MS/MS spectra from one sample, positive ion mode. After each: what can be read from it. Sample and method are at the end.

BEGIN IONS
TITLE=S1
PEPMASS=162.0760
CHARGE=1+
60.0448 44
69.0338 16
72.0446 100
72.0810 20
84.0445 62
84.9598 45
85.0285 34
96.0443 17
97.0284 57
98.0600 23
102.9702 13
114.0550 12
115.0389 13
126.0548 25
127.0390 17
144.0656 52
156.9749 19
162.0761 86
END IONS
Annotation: C6H13NO5, seen as [M+H-H2O]+. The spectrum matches Glucosamine, OCC1OC(O)C(N)C(O)C1O (MSI level 2). The spectrum does not separate it from 2-amino-3,4,5,6-tetrahydroxyhexanal (NC(C=O)C(O)C(O)C(O)CO). It comes off at 14 s.

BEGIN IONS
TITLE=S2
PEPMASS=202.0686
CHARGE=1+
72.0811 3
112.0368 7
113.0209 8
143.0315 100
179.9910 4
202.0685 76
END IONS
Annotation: Likely formula C6H13NO5 ([M+Na]+, ion C6H13NNaO5+). Class: Organooxygen compounds. Estimated probability 0.96. It comes off at 15 s.

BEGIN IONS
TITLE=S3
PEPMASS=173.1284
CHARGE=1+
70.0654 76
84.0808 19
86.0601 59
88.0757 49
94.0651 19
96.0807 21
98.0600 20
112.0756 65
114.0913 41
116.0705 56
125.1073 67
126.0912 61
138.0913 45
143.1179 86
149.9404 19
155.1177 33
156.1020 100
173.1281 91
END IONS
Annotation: Likely formula C8H16N2O2 ([M+H]+, ion C8H17N2O2+). Estimated probability 0.81. It comes off at 20 s.

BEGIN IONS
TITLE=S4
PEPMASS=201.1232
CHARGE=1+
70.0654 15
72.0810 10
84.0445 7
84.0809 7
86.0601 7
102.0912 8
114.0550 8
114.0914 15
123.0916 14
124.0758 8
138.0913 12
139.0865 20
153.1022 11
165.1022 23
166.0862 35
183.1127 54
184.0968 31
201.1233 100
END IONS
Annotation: Likely formula C9H16N2O3 ([M+H]+, ion C9H17N2O3+). Estimated probability 0.71. It comes off at 20 s.

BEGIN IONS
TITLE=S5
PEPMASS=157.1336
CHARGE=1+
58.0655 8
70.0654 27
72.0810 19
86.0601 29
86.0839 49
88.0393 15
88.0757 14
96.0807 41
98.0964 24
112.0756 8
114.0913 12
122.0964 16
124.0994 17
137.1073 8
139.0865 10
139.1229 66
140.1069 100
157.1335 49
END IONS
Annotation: Likely formula C8H16N2O ([M+H]+, ion C8H17N2O+). Estimated probability 0.79. It comes off at 21 s.

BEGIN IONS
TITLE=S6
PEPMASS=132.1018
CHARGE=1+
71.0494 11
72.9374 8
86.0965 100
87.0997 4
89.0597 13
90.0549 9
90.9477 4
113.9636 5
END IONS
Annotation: Likely formula C6H13NO2 ([M+H]+, ion C6H14NO2+). Estimated probability 0.95. It comes off at 24 s.
Chance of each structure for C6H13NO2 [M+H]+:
Leucine, CC(C)CC(N)C(=O)O (0.48)
2-(propylamino)propanoic acid, CCCNC(C)C(=O)O (0.04)
2-(propan-2-ylamino)propanoic acid, CC(C)NC(C)C(=O)O (0.04)
none of these (0.44)

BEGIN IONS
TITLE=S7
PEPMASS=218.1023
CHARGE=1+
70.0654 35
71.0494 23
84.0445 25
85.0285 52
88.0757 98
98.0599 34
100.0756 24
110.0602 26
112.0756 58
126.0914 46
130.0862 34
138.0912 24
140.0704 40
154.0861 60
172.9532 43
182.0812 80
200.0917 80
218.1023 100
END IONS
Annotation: Likely formula C9H15NO5 ([M+H]+, ion C9H16NO5+). Estimated probability 0.72. It comes off at 24 s.

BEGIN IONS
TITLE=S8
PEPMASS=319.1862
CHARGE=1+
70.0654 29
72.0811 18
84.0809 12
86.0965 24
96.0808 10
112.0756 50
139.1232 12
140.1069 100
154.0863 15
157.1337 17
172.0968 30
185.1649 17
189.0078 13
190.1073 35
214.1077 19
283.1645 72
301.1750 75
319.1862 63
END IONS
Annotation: Ion formula probably C14H27N2O6+. Estimated probability 0.79. It comes off at 25 s.

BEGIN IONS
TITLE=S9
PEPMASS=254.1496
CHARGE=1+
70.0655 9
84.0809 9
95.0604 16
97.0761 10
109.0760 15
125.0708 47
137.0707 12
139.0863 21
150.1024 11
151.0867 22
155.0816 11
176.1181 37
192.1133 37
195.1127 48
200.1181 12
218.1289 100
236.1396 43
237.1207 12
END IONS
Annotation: Likely formula C12H19N3O3 ([M+H]+, ion C12H20N3O3+). Estimated probability 0.84. It comes off at 26 s.

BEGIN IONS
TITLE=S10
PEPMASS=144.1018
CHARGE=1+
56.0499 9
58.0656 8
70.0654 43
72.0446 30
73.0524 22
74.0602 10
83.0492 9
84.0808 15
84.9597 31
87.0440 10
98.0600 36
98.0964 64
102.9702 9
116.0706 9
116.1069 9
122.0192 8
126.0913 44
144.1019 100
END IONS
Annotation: The ion is C7H14NO2+. Estimated probability 0.99. It comes off at 27 s.

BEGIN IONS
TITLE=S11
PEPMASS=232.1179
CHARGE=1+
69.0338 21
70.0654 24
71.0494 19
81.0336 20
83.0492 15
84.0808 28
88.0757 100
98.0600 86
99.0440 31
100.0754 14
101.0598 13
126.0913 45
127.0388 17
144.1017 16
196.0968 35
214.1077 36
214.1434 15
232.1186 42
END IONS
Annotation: The ion is C10H18NO5+. Estimated probability 0.97. It comes off at 28 s.

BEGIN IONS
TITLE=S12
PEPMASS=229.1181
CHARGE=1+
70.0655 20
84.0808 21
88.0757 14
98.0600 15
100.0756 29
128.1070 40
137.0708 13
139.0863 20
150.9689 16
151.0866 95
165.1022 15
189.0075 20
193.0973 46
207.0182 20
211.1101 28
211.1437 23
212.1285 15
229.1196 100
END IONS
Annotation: Likely formula C10H16N2O4 ([M+H]+, ion C10H17N2O4+). Estimated probability 0.88. It comes off at 28 s.
Chance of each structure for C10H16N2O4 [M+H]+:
1-(5,6-dimethylpyrazin-2-yl)butane-1,2,3,4-tetrol, Cc1ncc(C(O)C(O)C(O)CO)nc1C (0.21)
1-(5-ethylpyrazin-2-yl)butane-1,2,3,4-tetrol, CCc1cnc(C(O)C(O)C(O)CO)cn1 (0.06)
none of these (0.73)

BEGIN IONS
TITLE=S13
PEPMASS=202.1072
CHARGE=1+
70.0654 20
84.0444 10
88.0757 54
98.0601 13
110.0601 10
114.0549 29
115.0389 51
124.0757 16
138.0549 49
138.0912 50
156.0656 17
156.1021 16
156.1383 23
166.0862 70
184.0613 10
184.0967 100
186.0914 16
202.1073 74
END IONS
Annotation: The ion is C9H16NO4+. Estimated probability 1.00. It comes off at 29 s.

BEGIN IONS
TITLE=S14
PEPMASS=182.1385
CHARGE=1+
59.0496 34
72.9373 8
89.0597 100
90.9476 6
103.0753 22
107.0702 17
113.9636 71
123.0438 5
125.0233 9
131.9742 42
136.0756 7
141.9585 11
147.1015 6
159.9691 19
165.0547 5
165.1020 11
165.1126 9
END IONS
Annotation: Likely formula C7H16O4 ([M+NH4]+, ion C7H20NO4+). Class: Organooxygen compounds. Estimated probability 0.99. It comes off at 31 s.
Chance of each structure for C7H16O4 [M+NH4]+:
Triethylene glycol monomethyl ether, COCCOCCOCCO (0.28)
1-[2-(2-hydroxyethoxy)ethoxy]propan-2-ol, CC(O)COCCOCCO (0.13)
3-[2-(2-hydroxyethoxy)ethoxy]propan-1-ol, OCCCOCCOCCO (0.07)
2-[2-(2-hydroxyethoxy)ethoxy]propan-1-ol, CC(CO)OCCOCCO (in silico) (0.03)
none of these (0.49)

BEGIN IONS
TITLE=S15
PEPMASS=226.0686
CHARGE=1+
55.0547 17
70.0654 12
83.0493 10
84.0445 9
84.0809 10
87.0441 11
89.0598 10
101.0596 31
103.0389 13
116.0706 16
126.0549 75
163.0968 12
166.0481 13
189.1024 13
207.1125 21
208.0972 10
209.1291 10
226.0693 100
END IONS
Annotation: The ion is C8H13NNaO5+. This ion alone may not settle the call. Estimated probability 0.93. It comes off at 32 s.

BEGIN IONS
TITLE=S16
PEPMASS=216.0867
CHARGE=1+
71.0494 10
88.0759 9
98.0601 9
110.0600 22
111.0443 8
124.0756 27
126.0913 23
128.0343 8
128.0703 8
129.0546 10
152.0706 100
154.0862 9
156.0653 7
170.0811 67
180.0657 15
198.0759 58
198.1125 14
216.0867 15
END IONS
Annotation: Likely formula C9H13NO5 ([M+H]+, ion C9H14NO5+). Estimated probability 0.79. It comes off at 35 s.

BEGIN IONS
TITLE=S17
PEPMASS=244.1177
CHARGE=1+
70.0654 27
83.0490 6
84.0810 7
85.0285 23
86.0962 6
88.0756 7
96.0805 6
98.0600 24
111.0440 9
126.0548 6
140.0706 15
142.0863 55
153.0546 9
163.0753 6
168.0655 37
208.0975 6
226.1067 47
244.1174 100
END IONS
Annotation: The ion is C11H18NO5+. Estimated probability 0.99. It comes off at 36 s.

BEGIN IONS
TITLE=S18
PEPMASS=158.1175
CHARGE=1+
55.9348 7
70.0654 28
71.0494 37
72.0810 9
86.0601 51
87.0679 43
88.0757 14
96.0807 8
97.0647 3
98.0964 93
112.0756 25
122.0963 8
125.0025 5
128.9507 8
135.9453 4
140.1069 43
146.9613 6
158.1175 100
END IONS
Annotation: Likely formula C8H15NO2 ([M+H]+, ion C8H16NO2+). Estimated probability 0.76. It comes off at 38 s.

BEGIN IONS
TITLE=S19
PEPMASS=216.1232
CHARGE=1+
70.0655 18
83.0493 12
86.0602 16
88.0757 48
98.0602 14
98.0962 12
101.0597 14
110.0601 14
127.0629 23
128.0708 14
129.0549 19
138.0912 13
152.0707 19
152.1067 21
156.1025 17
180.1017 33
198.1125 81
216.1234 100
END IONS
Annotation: Likely formula C10H17NO4 ([M+H]+, ion C10H18NO4+). Estimated probability 0.94. It comes off at 43 s.

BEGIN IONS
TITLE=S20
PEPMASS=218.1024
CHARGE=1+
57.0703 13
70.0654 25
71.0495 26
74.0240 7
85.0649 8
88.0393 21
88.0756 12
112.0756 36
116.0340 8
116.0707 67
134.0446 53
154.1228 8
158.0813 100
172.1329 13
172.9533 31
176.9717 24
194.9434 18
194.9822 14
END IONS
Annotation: Likely formula C9H15NO5 ([M+H]+, ion C9H16NO5+). Class: Carboxylic acids and derivatives. Estimated probability 0.95. It comes off at 56 s.
Chance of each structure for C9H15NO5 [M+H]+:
2-acetamido-5-acetyloxypentanoic acid, CC(=O)NC(CCCOC(C)=O)C(=O)O (0.27)
none of these (0.73)

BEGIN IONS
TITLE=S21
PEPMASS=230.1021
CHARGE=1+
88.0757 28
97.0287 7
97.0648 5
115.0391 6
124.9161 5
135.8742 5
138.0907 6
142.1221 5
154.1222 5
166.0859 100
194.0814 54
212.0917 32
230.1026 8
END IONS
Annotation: Likely formula C10H15NO5 ([M+H]+, ion C10H16NO5+). Estimated probability 0.79. It comes off at 71 s.

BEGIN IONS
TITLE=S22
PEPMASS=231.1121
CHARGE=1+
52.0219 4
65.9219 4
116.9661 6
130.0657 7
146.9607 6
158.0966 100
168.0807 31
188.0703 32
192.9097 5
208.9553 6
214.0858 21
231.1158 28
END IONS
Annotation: [M+H]+ of Tetrahydroharman-3-carboxylic acid (C13H14N2O2); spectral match. CC1NC(C(=O)O)Cc2c1[nH]c1ccccc21. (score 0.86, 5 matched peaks). It comes off at 102 s.

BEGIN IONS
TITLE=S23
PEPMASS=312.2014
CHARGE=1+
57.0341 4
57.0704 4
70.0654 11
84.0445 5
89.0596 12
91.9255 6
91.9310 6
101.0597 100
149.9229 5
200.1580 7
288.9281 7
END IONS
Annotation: Likely formula C13H26O7 ([M+NH4]+, ion C13H30NO7+). Estimated probability 0.93. It comes off at 123 s.
Chance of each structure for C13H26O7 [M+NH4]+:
CCOC(=O)CCOCCOCCOCCOCCO (0.15)
CCC(=O)OCCOCCOCCOCCOCCO (in silico) (0.13)
none of these (0.72)

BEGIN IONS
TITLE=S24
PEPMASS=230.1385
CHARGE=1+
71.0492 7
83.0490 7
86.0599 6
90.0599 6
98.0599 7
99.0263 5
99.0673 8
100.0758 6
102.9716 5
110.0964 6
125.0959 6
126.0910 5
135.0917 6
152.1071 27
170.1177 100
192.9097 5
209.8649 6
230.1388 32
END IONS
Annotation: The ion is C11H20NO4+. Estimated probability 0.99. It comes off at 125 s.

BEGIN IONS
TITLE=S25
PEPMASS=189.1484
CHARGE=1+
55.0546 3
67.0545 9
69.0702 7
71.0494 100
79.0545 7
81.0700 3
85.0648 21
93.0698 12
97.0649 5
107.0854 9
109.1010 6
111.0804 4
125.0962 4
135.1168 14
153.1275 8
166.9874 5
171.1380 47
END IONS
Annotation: Likely formula C10H20O3 ([M+H]+, ion C10H21O3+). Estimated probability 0.97. It comes off at 136 s.
Chance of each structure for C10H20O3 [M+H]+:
10-Hydroxydecanoic acid, O=C(O)CCCCCCCCCO (0.06)
2,6-Dimethyl-7-octene-2,3,6-triol, C=CC(C)(O)CCC(O)C(C)(C)O (0.04)
none of these (0.90)

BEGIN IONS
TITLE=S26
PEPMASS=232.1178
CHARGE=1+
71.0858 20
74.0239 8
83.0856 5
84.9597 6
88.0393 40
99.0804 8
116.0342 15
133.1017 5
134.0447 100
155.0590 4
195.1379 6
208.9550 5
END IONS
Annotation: Asp-C6:0, C10H17NO5, [M+H]+, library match (level 2). SMILES CCCCCC(=O)NC(CC(=O)O)C(=O)O. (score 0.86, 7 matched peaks). It comes off at 149 s.

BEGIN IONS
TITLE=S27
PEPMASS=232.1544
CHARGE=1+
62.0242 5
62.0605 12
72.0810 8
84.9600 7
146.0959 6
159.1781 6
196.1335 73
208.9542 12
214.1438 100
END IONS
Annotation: The ion is C11H22NO4+. Estimated probability 1.00. It comes off at 153 s.

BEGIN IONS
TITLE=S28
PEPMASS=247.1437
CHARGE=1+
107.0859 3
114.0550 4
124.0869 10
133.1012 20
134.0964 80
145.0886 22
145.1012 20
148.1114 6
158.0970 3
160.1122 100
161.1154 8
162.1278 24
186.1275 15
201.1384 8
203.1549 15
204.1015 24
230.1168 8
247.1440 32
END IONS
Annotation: The ion is C14H19N2O2+. Estimated probability 0.96. It comes off at 159 s.

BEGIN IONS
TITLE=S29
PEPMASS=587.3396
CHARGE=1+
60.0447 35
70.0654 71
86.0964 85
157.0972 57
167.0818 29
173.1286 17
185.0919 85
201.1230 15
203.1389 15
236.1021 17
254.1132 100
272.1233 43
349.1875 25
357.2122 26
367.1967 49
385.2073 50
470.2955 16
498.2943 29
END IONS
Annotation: Likely formula C26H46N6O9 ([M+H]+, ion C26H47N6O9+). Class: Polypeptides. Estimated probability 0.99. It comes off at 165 s.

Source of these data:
Organism or sample type: Homo sapiens
Acquired on: Q Exactive
Study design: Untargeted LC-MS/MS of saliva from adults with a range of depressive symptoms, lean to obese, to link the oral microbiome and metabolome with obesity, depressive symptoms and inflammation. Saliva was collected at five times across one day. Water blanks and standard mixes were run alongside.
Sample: extract: 80% methanol; material: saliva; time: 12:00 h
Study: SEED - Saliva Dataset
Keywords: saliva, human, SEED
